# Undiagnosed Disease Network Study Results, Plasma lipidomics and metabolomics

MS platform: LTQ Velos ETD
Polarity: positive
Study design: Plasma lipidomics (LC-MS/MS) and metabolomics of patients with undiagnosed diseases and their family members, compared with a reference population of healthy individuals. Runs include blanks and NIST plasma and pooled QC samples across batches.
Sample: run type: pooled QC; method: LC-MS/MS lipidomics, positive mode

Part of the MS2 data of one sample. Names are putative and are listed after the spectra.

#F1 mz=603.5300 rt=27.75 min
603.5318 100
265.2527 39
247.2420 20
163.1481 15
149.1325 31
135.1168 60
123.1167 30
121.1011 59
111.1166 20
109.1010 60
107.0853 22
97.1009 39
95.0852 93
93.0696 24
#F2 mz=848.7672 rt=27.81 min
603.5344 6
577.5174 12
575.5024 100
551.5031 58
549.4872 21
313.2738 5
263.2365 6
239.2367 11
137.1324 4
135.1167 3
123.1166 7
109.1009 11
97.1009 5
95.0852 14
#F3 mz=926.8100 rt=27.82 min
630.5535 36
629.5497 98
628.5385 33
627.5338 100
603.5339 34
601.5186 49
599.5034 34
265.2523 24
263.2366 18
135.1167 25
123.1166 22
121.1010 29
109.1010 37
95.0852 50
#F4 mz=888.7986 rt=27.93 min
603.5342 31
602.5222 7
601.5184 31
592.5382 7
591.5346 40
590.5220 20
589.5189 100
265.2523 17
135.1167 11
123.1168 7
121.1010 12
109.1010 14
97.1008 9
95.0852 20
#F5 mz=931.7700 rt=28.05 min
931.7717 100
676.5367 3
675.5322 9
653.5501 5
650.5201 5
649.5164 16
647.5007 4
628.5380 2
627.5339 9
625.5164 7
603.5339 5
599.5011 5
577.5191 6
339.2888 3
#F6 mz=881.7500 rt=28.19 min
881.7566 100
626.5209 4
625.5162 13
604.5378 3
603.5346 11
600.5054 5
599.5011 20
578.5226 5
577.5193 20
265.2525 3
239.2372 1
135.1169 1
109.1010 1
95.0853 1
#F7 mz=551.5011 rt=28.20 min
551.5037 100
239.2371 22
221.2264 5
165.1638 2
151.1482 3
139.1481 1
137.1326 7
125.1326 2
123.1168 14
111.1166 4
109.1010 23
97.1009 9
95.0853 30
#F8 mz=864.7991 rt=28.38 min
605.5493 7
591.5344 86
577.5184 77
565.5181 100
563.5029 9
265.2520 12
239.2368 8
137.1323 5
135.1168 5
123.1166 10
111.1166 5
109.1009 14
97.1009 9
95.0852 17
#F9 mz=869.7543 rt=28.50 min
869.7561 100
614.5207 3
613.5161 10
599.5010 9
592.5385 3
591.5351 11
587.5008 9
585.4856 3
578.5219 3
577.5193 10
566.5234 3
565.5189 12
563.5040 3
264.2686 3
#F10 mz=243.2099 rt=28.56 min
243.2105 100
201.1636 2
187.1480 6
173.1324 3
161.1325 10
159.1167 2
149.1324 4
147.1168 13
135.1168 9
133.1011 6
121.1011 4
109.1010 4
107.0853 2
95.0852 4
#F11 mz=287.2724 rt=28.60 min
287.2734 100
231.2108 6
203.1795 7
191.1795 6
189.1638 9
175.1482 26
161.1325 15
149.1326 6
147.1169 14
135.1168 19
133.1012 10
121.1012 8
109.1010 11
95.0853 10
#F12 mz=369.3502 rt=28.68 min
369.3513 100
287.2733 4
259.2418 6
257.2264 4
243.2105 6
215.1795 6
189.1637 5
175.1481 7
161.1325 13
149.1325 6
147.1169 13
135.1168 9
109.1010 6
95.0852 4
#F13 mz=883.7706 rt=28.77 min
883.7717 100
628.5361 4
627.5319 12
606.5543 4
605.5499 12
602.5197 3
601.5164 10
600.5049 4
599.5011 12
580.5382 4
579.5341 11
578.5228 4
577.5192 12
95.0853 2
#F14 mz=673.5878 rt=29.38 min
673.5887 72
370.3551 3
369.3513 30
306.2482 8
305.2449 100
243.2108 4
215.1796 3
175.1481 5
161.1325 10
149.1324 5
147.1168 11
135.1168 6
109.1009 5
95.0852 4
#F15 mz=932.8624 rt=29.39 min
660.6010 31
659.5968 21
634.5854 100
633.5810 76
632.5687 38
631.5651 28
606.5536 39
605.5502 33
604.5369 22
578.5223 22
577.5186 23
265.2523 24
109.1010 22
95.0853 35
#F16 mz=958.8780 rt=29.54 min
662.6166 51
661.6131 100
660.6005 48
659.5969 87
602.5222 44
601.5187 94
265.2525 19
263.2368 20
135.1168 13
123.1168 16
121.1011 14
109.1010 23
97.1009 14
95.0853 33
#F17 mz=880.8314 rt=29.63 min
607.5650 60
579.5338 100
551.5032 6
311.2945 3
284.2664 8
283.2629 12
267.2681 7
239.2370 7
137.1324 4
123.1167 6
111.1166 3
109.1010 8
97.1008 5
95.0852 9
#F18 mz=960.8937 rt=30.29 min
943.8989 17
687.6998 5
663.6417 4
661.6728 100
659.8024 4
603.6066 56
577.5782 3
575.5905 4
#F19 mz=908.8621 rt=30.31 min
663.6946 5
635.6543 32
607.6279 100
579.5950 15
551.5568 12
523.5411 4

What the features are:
F1 (603.5300): Composition C39H71O4+; not identified further.
Peaks: m/z 93.0696 C7H9+; m/z 95.0852 C7H11+; m/z 97.1009 C7H13+; m/z 107.0853 C8H11+; m/z 109.1010 C8H13+; m/z 111.1166 C8H15+; m/z 121.1011 C9H13+; m/z 123.1167 C9H15+; m/z 135.1168 C10H15+; m/z 149.1325 C11H17+; m/z 163.1481 C12H19+; m/z 247.2420 C18H31+; m/z 265.2527 C18H33O+; m/z 603.5318 C39H71O4+ (precursor)
F2 (848.7672): Level 3: TG 50:2 | C53H98O6 | [M+NH4]+.
Peaks: m/z 95.0852 C7H11+; m/z 97.1009 C7H13+; m/z 109.1009 C8H13+; m/z 123.1166 C9H15+; m/z 239.2367 C16H31O+; m/z 263.2365 C18H31O+; m/z 313.2738 C19H37O3+; m/z 549.4872 C35H65O4+; m/z 551.5031 C35H67O4+; m/z 575.5024 C37H67O4+; m/z 577.5174 C37H69O4+; m/z 603.5344 C39H71O4+
F3 (926.8100): Level 3: TG 56:5 | C59H104O6 | [M+NH4]+.
Peaks: m/z 95.0852 C7H11+; m/z 109.1010 C8H13+; m/z 121.1010 C9H13+; m/z 123.1166 C9H15+; m/z 135.1167 C10H15+; m/z 263.2366 C18H31O+; m/z 265.2523 C18H33O+; m/z 599.5034 C39H67O4+; m/z 601.5186 C39H69O4+; m/z 603.5339 C39H71O4+; m/z 627.5338 C41H71O4+; m/z 629.5497 C41H73O4+
F4 (888.7986): [M+NH4]+ of TG 53:3, C56H102O6 (rule-based lipid annotation).
Peaks: m/z 95.0852 C7H11+; m/z 97.1008 C7H13+; m/z 109.1010 C8H13+; m/z 121.1010 C9H13+; m/z 123.1168 C9H15+; m/z 135.1167 C10H15+; m/z 265.2523 C18H33O+; m/z 589.5189 C38H69O4+; m/z 591.5346 C38H71O4+; m/z 601.5184 C39H69O4+; m/z 603.5342 C39H71O4+
F5 (931.7700): C59H104NaO6+; most likely C59H104O6 as [M+Na]+. No structure assigned. Class: Glycerolipids.
Peaks: m/z 339.2888 C21H39O3+; m/z 577.5191 C37H69O4+; m/z 647.5007 C41H68NaO4+; m/z 675.5322 C43H72NaO4+; m/z 931.7717 C59H104NaO6+ (precursor)
F6 (881.7500): C55H102NaO6+; most likely C55H102O6 as [M+Na]+. No structure assigned.
Peaks: m/z 95.0853 C7H11+; m/z 109.1010 C8H13+; m/z 135.1169 C10H15+; m/z 265.2525 C18H33O+; m/z 577.5193 C37H69O4+; m/z 603.5346 C39H71O4+; m/z 625.5162 C39H70NaO4+; m/z 881.7566 C55H102NaO6+ (precursor)
F7 (551.5011): Composition C35H67O4+; not identified further. Confidence 1.00.
Peaks: m/z 95.0853 C7H11+; m/z 97.1009 C7H13+; m/z 109.1010 C8H13+; m/z 111.1166 C8H15+; m/z 123.1168 C9H15+; m/z 125.1326 C9H17+; m/z 137.1326 C10H17+; m/z 151.1482 C11H19+; m/z 165.1638 C12H21+; m/z 221.2264 C16H29+; m/z 239.2371 C16H31O+; m/z 551.5037 C35H67O4+ (precursor)
F8 (864.7991): triacylglycerol; TG 51:1; C54H102O6; [M+NH4]+.
Peaks: m/z 95.0852 C7H11+; m/z 97.1009 C7H13+; m/z 109.1009 C8H13+; m/z 111.1166 C8H15+; m/z 123.1166 C9H15+; m/z 135.1168 C10H15+; m/z 137.1323 C10H17+; m/z 239.2368 C16H31O+; m/z 265.2520 C18H33O+; m/z 563.5029 C36H67O4+; m/z 565.5181 C36H69O4+; m/z 577.5184 C37H69O4+; m/z 591.5344 C38H71O4+; m/z 605.5493 C39H73O4+
F9 (869.7543): C54H102NaO6+; most likely C54H102O6 as [M+Na]+. No structure assigned. Confidence 0.94.
Peaks: m/z 563.5040 C36H67O4+; m/z 565.5189 C36H69O4+; m/z 577.5193 C37H69O4+; m/z 585.4856 C36H66NaO4+; m/z 591.5351 C38H71O4+; m/z 599.5010 C37H68NaO4+; m/z 613.5161 C38H70NaO4+; m/z 869.7561 C54H102NaO6+ (precursor)
F10 (243.2099): Composition C18H27+; not identified further.
Peaks: m/z 95.0852 C7H11+ (C11H16 lost); m/z 107.0853 C8H11+ (C10H16 lost); m/z 109.1010 C8H13+ (C10H14 lost); m/z 121.1011 C9H13+ (C9H14 lost); m/z 133.1011 C10H13+ (C8H14 lost); m/z 135.1168 C10H15+ (C8H12 lost); m/z 147.1168 C11H15+ (C7H12 lost); m/z 149.1324 C11H17+ (C7H10 lost); m/z 159.1167 C12H15+ (C6H12 lost); m/z 161.1325 C12H17+ (C6H10 lost); m/z 173.1324 C13H17+ (C5H10 lost); m/z 187.1480 C14H19+ (C4H8 lost); m/z 201.1636 C15H21+ (C3H6 lost); m/z 243.2105 C18H27+ (precursor)
F11 (287.2724): Composition C21H35+; not identified further. Confidence 0.99.
Peaks: m/z 95.0853 C7H11+ (C14H24 lost); m/z 109.1010 C8H13+ (C13H22 lost); m/z 121.1012 C9H13+ (C12H22 lost); m/z 133.1012 C10H13+ (C11H22 lost); m/z 135.1168 C10H15+ (C11H20 lost); m/z 147.1169 C11H15+ (C10H20 lost); m/z 149.1326 C11H17+ (C10H18 lost); m/z 161.1325 C12H17+ (C9H18 lost); m/z 175.1482 C13H19+ (C8H16 lost); m/z 189.1638 C14H21+ (C7H14 lost); m/z 191.1795 C14H23+ (C7H12 lost); m/z 203.1795 C15H23+ (C6H12 lost); m/z 231.2108 C17H27+ (C4H8 lost); m/z 287.2734 C21H35+ (precursor)
F12 (369.3502): Composition C27H45+; not identified further.
Peaks: m/z 95.0852 C7H11+; m/z 109.1010 C8H13+; m/z 135.1168 C10H15+; m/z 147.1169 C11H15+; m/z 149.1325 C11H17+; m/z 161.1325 C12H17+; m/z 175.1481 C13H19+ (C14H26 lost); m/z 189.1637 C14H21+ (C13H24 lost); m/z 215.1795 C16H23+ (C11H22 lost); m/z 243.2105 C18H27+ (C9H18 lost); m/z 257.2264 C19H29+ (C8H16 lost); m/z 259.2418 C19H31+ (C8H14 lost); m/z 287.2733 C21H35+ (C6H10 lost); m/z 369.3513 C27H45+ (precursor)
F13 (883.7706): C55H104NaO6+; most likely C55H104O6 as [M+Na]+. No structure assigned. Confidence 0.99.
Peaks: m/z 95.0853 C7H11+; m/z 577.5192 C37H69O4+; m/z 599.5011 C37H68NaO4+; m/z 627.5319 C39H72NaO4+; m/z 883.7717 C55H104NaO6+ (precursor)
F14 (673.5878): C45H78NaO2+; most likely C45H78O2 as [M+Na]+. No structure assigned. Confidence 0.97.
Peaks: m/z 109.1009 C8H13+; m/z 135.1168 C10H15+; m/z 147.1168 C11H15+; m/z 149.1324 C11H17+; m/z 161.1325 C12H17+; m/z 175.1481 C13H19+; m/z 305.2449 C18H34NaO2+; m/z 369.3513 C27H45+; m/z 673.5887 C45H78NaO2+ (precursor)
F15 (932.8624): Lipid: TG 56:2 (C59H110O6, [M+NH4]+).
Peaks: m/z 95.0853 C7H11+; m/z 109.1010 C8H13+; m/z 265.2523 C18H33O+; m/z 577.5186 C37H69O4+; m/z 605.5502 C39H73O4+; m/z 631.5651 C41H75O4+; m/z 633.5810 C41H77O4+; m/z 659.5968 C43H79O4+
F16 (958.8780): triacylglycerol; TG 58:3; C61H112O6; [M+NH4]+.
Peaks: m/z 95.0853 C7H11+; m/z 97.1009 C7H13+; m/z 109.1010 C8H13+; m/z 121.1011 C9H13+; m/z 123.1168 C9H15+; m/z 135.1168 C10H15+; m/z 263.2368 C18H31O+; m/z 265.2525 C18H33O+; m/z 601.5187 C39H69O4+; m/z 659.5969 C43H79O4+; m/z 661.6131 C43H81O4+
F17 (880.8314): Lipid: TG 52:0 (C55H106O6, [M+NH4]+).
Peaks: m/z 95.0852 C7H11+; m/z 97.1008 C7H13+; m/z 109.1010 C8H13+; m/z 123.1167 C9H15+; m/z 239.2370 C16H31O+; m/z 267.2681 C18H35O+; m/z 283.2629 C18H35O2+; m/z 551.5032 C35H67O4+; m/z 579.5338 C37H71O4+; m/z 607.5650 C39H75O4+
F18 (960.8937): Composition C61H118NO6+; not identified further.
Peaks: m/z 603.6066 C41H79O2+; m/z 687.6998 C47H91O2+
F19 (908.8621): Composition C57H114NO6+; not identified further. Confidence 0.94.
